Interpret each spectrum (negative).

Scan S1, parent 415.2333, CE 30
strong (>30%): 59.014 [C2H3O2-]
medium (5-30%): 87.009 [C3H3O3-] 115.040 [C5H7O3-] 253.280 415.234 [C21H35O8- precursor]
Annotation: The ion is C21H35O8-. Elutes at 12.1 min.

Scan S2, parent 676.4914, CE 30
strong (>30%): 241.217 [C15H29O2-] 255.233 [C16H31O2-] 269.248 [C17H33O2-]
medium (5-30%): 213.186 [C13H25O2-] 227.201 [C14H27O2-] 676.490 [C36H71NO8P- precursor]
weak (<5%): 140.012 [C2H7NO4P-] 242.223
Annotation: phosphatidylethanolamine; PE 31:0; C36H72NO8P; [M-H]-. Only the total of carbons and double bonds is known. Elutes at 12.1 min.

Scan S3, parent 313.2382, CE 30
strong (>30%): 59.014 [C2H3O2-] 313.240 [C18H33O4- precursor]
medium (5-30%): 87.009 [C3H3O3-] 267.232 [C17H31O2- loss of CH2O2] 286.855 301.899
Annotation: The ion is C18H33O4-. Elutes at 12.0 min.

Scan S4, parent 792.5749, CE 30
strong (>30%): 241.217 [C15H29O2-] 269.248 [C17H33O2-] 718.540 [C39H77NO8P- loss of C3H6O2]
medium (5-30%): 270.254
weak (<5%): 168.044 [C4H11NO4P-] 283.265 [C18H35O2-]
Annotation: Fragments are those of a phosphatidylcholine. Mass fits PC 15:0_17:0, C40H80NO8P, as [M+CH3COO]-. Branching and the place of the chain on the backbone are not determined. Elutes at 12.1 min.

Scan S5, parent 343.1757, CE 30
strong (>30%): 59.014 [C2H3O2-] 87.009 [C3H3O3-] 99.045 [C5H7O2-]
medium (5-30%): 79.935 113.061 [C6H9O2-] 225.816
Annotation: The ion is C17H27O7-. Elutes at 12.1 min.

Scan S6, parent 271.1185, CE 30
strong (>30%): 59.014 [C2H3O2-] 87.009 [C3H3O3-] 271.119 [C13H19O6- precursor]
medium (5-30%): 57.035 [C3H5O-] 183.103 [C10H15O3- loss of C3H4O3]
Annotation: The ion is C13H19O6-. Elutes at 12.0 min.

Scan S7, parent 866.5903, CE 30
strong (>30%): 283.264 [C18H35O2-] 301.217 [C20H29O2-] 303.233 [C20H31O2-]
medium (5-30%): 172.056 252.070 257.228 [C19H29-] 271.224 295.266 508.347 792.556 [C45H79NO8P- loss of C3H6O2] 806.558
Annotation: Level 3: PC 18:0_20:5 | C46H82NO8P | [M+CH3COO]-. Double-bond positions are not determined. Elutes at 12.1 min.

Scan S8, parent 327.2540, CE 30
strong (>30%): 59.014 [C2H3O2-] 327.256 [C19H35O4- precursor]
medium (5-30%): 113.061 [C6H9O2-] 136.061
Annotation: The ion is C19H35O4-. Elutes at 12.1 min.

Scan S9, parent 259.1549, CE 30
strong (>30%): 59.014 [C2H3O2-] 87.008 [C3H3O3-] 259.156 [C13H23O5- precursor]
medium (5-30%): 55.992 56.934 57.034 [C3H5O-] 73.030 [C3H5O2-] 99.045 [C5H7O2-] 208.042
Annotation: The ion is C13H23O5-. Elutes at 12.1 min.

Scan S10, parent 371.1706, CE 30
strong (>30%): 59.014 [C2H3O2-] 87.009 [C3H3O3-] 153.976
Annotation: The ion is C18H27O8-. Elutes at 12.1 min.

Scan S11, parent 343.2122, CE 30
strong (>30%): 59.014 [C2H3O2-] 199.951
medium (5-30%): 115.977
Annotation: The ion is C18H31O6-. Elutes at 12.1 min.

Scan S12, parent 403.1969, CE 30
strong (>30%): 59.014 [C2H3O2-]
medium (5-30%): 97.066 [C6H9O-] 113.061 [C6H9O2-] 389.921
Annotation: The ion is C19H31O9-. Elutes at 12.1 min.

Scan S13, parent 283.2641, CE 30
strong (>30%): 283.264 [C18H35O2- precursor]
weak (<5%): 57.034 [C3H5O-] 83.050 [C5H7O-] 84.039 259.029
Annotation: The ion is C18H35O2-. Possibly formed in the source. Elutes at 12.1 min.

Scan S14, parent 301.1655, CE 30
strong (>30%): 59.014 [C2H3O2-] 87.009 [C3H3O3-]
medium (5-30%): 87.046 [C4H7O2-] 129.057 239.129 [C13H19O4- loss of C2H6O2] 301.164 [C15H25O6- precursor]
Annotation: The ion is C15H25O6-. Elutes at 12.1 min.

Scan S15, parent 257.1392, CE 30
strong (>30%): 57.035 [C3H5O-] 87.009 [C3H3O3-] 127.041 [C6H7O3-] 153.092 [C9H13O2-] 257.141 [C13H21O5- precursor]
medium (5-30%): 137.061 [C8H9O2-]
Annotation: The ion is C13H21O5-. Elutes at 12.0 min.

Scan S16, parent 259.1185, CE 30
strong (>30%): 59.014 [C2H3O2-] 87.009 [C3H3O3-] 259.119 [C12H19O6- precursor]
medium (5-30%): 73.029 [C3H5O2-] 99.045 [C5H7O2-] 113.061 [C6H9O2-]
Annotation: The ion is C12H19O6-. Elutes at 12.0 min.

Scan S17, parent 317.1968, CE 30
strong (>30%): 59.014 [C2H3O2-] 87.009 [C3H3O3-] 99.045 [C5H7O2-] 317.199 [C16H29O6- precursor]
medium (5-30%): 99.905 113.061 [C6H9O2-] 158.198
Annotation: The ion is C16H29O6-. Elutes at 12.1 min.

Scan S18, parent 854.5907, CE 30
strong (>30%): 269.248 [C17H33O2-] 277.219 281.250 303.231 305.247
medium (5-30%): 167.828 307.674 780.558
Annotation: [M+CH3COO]- of PC 17:0_20:4, C45H82NO8P (rule-based lipid annotation). Elutes at 12.1 min.

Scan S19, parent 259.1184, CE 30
strong (>30%): 59.014 [C2H3O2-] 87.008 [C3H3O3-] 143.071 [C7H11O3-] 259.119 [C12H19O6- precursor]
medium (5-30%): 74.038 99.045 [C5H7O2-] 107.855 111.082 [C7H11O-] 141.157 152.901 167.901
Annotation: The ion is C12H19O6-. Elutes at 12.1 min.

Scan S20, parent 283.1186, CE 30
strong (>30%): 57.034 [C3H5O-] 81.034 [C5H5O-] 83.050 [C5H7O-] 97.066 [C6H9O-] 99.045 [C5H7O2-] 100.104 198.176 208.844
Annotation: The ion is C14H19O6-. Elutes at 12.1 min.
Chance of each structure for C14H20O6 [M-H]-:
Clonostachydiol, CC1CCC(O)C=CC(=O)OC(C)C(O)C=CC(=O)O1, p=18%
10-epi-colletodiol, CC1CC=CC(=O)OC(C)CC(O)C(O)C=CC(=O)O1, p=4%
not listed, p=78%

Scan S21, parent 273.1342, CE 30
strong (>30%): 57.035 [C3H5O-] 59.014 [C2H3O2-] 87.009 [C3H3O3-] 213.077 [C10H13O5- loss of C3H8O] 273.136 [C13H21O6- precursor]
medium (5-30%): 82.072 97.066 [C6H9O-]
Annotation: The ion is C13H21O6-. Elutes at 12.1 min.

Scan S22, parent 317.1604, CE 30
strong (>30%): 59.014 [C2H3O2-] 87.009 [C3H3O3-] 99.046 [C5H7O2-] 143.072 [C7H11O3-] 317.160 [C15H25O7- precursor]
medium (5-30%): 57.035 [C3H5O-]
Annotation: The ion is C15H25O7-. Elutes at 12.0 min.

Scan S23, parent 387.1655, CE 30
strong (>30%): 59.014 [C2H3O2-]
medium (5-30%): 87.009 [C3H3O3-] 131.093 162.813 172.102
Annotation: The ion is C18H27O9-. Elutes at 12.1 min.

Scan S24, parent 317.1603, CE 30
strong (>30%): 59.014 [C2H3O2-] 87.009 [C3H3O3-] 99.045 [C5H7O2-]
medium (5-30%): 57.035 [C3H5O-] 78.926 143.072 [C7H11O3-] 257.140 [C13H21O5- loss of C2H4O2]
Annotation: The ion is C15H25O7-. Elutes at 12.1 min.

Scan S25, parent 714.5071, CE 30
strong (>30%): 279.233 [C18H31O2-]
medium (5-30%): 255.233 [C16H31O2-] 265.217 [C17H29O2-] 269.248 [C17H33O2-] 714.510 [C39H73NO8P- precursor]
weak (<5%): 140.012 [C2H7NO4P-] 280.236
Annotation: PE 16:0_18:2, C39H74NO8P, [M-H]-; phosphatidylethanolamine by its class-specific fragments. Elutes at 12.1 min.

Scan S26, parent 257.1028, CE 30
strong (>30%): 59.014 [C2H3O2-] 87.009 [C3H3O3-] 87.046 [C4H7O2-] 257.104 [C12H17O6- precursor]
medium (5-30%): 163.827
Annotation: The ion is C12H17O6-. Elutes at 12.1 min.

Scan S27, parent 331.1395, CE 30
strong (>30%): 59.014 [C2H3O2-]
medium (5-30%): 72.066 87.009 [C3H3O3-] 103.055 [C8H7-] 133.931 184.779 271.119 [C13H19O6- loss of C2H4O2]
Annotation: The ion is C15H23O8-. Elutes at 12.1 min.

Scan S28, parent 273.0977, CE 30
strong (>30%): 59.014 [C2H3O2-] 87.009 [C3H3O3-] 213.076 [C10H13O5- loss of C2H4O2] 273.098 [C12H17O7- precursor]
medium (5-30%): 100.101 119.161 125.124 145.052 169.087 [C9H13O3-]
Annotation: The ion is C12H17O7-. Elutes at 12.1 min.

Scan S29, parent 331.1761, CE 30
strong (>30%): 59.014 [C2H3O2-]
medium (5-30%): 57.035 [C3H5O-] 61.008 87.009 [C3H3O3-] 113.061 [C6H9O2-] 271.119 [C13H19O6- loss of C3H8O] 283.790 331.178 [C16H27O7- precursor]
Annotation: The ion is C16H27O7-. Elutes at 12.1 min.

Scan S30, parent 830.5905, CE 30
strong (>30%): 267.233 [C17H31O2-] 269.249 [C17H33O2-] 279.233 [C18H31O2-] 281.248 [C18H33O2-] 756.555 [C42H79NO8P- loss of C3H6O2]
medium (5-30%): 168.043 [C4H11NO4P-] 280.236 757.558
weak (<5%): 224.069 [C7H15NO5P-] 494.325 [C24H49NO7P-]
Annotation: PC 35:2, C43H82NO8P, [M+CH3COO]-; phosphatidylcholine by its class-specific fragments. Only the total of carbons and double bonds is known. Elutes at 12.1 min.

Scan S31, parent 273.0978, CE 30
strong (>30%): 59.014 [C2H3O2-] 87.009 [C3H3O3-] 213.078
medium (5-30%): 80.967 97.067 [C6H9O-] 113.061 [C6H9O2-] 169.087 [C9H13O3-] 215.951 273.101 [C12H17O7- precursor]
Annotation: The ion is C12H17O7-. Elutes at 12.0 min.

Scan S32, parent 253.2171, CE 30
strong (>30%): 209.154 [C13H21O2- loss of C3H8] 253.216 [C16H29O2- precursor]
medium (5-30%): 199.247 212.988 244.178
Annotation: The ion is C16H29O2-. Possibly formed in the source. Elutes at 12.1 min.

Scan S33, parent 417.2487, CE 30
strong (>30%): 59.014 [C2H3O2-]
medium (5-30%): 87.009 [C3H3O3-] 113.061 [C6H9O2-] 337.347
Annotation: The ion is C21H37O8-. Elutes at 12.0 min.

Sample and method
Source: Caenorhabditis elegans
Acquired on: Thermo Orbitrap ID-X Tribrid
Preparation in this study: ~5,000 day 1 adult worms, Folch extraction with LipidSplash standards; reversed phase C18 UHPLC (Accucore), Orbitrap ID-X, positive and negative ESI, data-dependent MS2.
Sample metadata: time: day 1 adult; genotype: wild type; method: negative mode lipidomics, C18; medium: NGM plates with OP50, 51 mM NaCl; material: whole worms (day 1 adults)
Study: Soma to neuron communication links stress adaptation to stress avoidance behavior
